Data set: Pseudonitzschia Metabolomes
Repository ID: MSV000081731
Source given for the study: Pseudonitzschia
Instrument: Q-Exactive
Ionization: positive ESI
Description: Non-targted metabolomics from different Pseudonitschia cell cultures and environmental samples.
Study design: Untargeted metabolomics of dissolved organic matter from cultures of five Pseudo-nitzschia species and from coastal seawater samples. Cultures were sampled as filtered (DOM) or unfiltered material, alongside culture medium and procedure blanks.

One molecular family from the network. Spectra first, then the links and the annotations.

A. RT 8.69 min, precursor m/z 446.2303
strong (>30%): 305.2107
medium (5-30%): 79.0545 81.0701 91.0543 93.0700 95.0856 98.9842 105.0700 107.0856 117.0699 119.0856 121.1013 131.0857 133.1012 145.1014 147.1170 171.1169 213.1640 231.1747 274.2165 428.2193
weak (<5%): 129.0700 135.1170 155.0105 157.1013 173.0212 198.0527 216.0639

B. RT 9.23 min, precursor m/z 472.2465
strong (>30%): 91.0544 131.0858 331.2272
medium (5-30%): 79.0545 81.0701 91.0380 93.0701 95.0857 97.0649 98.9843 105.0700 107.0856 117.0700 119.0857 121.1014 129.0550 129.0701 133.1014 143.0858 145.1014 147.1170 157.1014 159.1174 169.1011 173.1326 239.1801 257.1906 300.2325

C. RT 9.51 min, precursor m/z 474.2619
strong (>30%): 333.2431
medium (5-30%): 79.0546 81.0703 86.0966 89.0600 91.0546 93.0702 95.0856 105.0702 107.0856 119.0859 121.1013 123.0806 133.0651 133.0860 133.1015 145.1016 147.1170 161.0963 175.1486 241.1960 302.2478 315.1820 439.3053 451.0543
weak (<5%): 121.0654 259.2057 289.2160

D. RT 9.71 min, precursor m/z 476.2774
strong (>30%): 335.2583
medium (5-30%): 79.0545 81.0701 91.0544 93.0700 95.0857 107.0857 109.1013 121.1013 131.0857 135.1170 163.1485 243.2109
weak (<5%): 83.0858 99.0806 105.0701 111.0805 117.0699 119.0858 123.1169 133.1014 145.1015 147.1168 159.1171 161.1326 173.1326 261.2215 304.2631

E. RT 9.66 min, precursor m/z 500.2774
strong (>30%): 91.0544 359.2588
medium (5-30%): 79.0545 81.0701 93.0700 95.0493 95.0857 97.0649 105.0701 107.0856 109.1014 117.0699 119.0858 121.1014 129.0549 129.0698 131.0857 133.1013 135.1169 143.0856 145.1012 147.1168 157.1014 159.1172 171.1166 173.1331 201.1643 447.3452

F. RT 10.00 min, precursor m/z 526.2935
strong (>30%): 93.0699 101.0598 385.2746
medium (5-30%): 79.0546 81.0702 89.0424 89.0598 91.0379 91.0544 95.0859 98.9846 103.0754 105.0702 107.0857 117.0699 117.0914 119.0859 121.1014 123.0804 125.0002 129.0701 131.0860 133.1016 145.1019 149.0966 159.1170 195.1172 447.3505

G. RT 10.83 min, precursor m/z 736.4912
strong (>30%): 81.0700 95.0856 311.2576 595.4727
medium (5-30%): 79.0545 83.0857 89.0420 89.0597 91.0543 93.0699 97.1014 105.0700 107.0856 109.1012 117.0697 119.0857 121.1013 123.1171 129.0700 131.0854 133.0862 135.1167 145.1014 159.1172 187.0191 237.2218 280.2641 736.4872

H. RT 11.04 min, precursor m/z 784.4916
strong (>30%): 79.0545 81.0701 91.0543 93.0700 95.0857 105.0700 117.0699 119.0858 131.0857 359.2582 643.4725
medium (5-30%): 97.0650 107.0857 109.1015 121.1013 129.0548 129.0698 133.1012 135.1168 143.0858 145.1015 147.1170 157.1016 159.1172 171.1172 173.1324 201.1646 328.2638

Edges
H = E +C20H28O (284.2142)
E = B +C2H4 (28.0309)
E = D +C2 (24.0000)
G = E +C16H28O (236.2138)
E = C +C2H2 (26.0155)
F = E +C2H2 (26.0161)
B = A +C2H2 (26.0161)

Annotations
E: Level 3: LPE 20:5 | C25H42NO7P | [M+H]+.
H: PE 40:10, C45H70NO8P, [M+H]+; phosphatidylethanolamine by its class-specific fragments.
B: lysophosphatidylethanolamine; LPE 18:5; C23H38NO7P; [M+H]+.
D: Level 3: LPE 18:3 | C23H42NO7P | [M+H]+.
G: Fragment formulas: 595.4727 C39H63O4+, 311.2576 C19H35O3+, 81.0700 C6H9+. phosphatidylethanolamine; PE 36:6; C41H70NO8P; [M+H]+.
C: Level 3: LPE 18:4 | C23H40NO7P | [M+H]+.
F: Fragments: 385.2746 C25H37O3+, 101.0598 C5H9O2+, 95.0859 C7H11+, 93.0699 C7H9+. LPE 22:6, C27H44NO7P, [M+H]+; lysophosphatidylethanolamine by its class-specific fragments.
A: Fragment formulas: 305.2107 C19H29O3+, 133.1012 C10H13+, 105.0700 C8H9+, 93.0700 C7H9+, 91.0543 C7H7+, 79.0545 C6H7+. Fragments are those of a lysophosphatidylethanolamine. Mass fits LPE 16:4, C21H36NO7P, as [M+H]+.
